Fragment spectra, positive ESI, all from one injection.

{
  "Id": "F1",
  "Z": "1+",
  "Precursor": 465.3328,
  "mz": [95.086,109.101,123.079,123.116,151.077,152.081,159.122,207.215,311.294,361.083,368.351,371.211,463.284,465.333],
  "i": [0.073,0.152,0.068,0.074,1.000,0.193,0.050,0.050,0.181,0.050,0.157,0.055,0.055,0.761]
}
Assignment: Ion formula C29H46NaO3+; adduct and structure open. This ion alone may not settle the call. (p = 0.96). It comes off at 5.2 min.
Annotated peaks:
- 95.086 = C7H11+
- 109.101 = C8H13+
- 123.079 = C6H12NaO+
- 123.116 = C9H15+
- 151.077 = C9H11O2+
- 311.294 = C20H39O2+
- 465.333 = C29H46NaO3+ (precursor)

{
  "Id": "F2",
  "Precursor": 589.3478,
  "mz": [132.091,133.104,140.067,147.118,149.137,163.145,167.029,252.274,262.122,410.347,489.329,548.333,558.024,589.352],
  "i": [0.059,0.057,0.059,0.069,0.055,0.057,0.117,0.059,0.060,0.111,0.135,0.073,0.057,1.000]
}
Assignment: Unassigned. It comes off at 5.2 min.

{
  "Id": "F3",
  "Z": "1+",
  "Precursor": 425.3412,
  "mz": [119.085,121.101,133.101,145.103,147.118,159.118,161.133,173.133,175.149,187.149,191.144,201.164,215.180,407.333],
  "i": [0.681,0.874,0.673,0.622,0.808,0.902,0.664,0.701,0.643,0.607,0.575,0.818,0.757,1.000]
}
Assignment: Ion formula C29H45O2+; adduct and structure open. (p = 1.00). It comes off at 5.0 min.
Annotated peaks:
- 121.101 = C9H13+
- 133.101 = C10H13+
- 147.118 = C11H15+
- 159.118 = C12H15+
- 161.133 = C12H17+
- 173.133 = C13H17+
- 175.149 = C13H19+
- 187.149 = C14H19+
- 191.144 = C13H19O+
- 201.164 = C15H21+
- 215.180 = C16H23+
- 407.333 = C29H43O+ (loss of H2O)

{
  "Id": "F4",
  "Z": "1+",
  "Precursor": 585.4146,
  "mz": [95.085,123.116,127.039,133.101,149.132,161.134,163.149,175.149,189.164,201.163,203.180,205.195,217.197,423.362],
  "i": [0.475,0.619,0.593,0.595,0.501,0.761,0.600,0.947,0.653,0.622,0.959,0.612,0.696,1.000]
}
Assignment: Tentative composition C36H57O6+. This ion alone may not settle the call. (p = 0.78). It comes off at 5.3 min.
Annotated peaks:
- 95.085 = C7H11+
- 127.039 = C6H7O3+
- 133.101 = C10H13+
- 149.132 = C11H17+
- 161.134 = C12H17+
- 163.149 = C12H19+
- 175.149 = C13H19+
- 189.164 = C14H21+
- 201.163 = C15H21+
- 203.180 = C15H23+
- 205.195 = C15H25+
- 217.197 = C16H25+
- 423.362 = C30H47O+

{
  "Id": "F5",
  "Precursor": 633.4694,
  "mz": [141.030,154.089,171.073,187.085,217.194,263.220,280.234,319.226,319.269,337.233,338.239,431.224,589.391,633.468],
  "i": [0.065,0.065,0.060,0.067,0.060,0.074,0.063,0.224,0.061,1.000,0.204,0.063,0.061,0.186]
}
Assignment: No confident match or formula. It comes off at 5.2 min.

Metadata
Sample origin: Mus musculus
Acquired on: impact
This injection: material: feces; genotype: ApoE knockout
Study: ApoE-Knockout Mice Hypoxia Antibiotics
Repository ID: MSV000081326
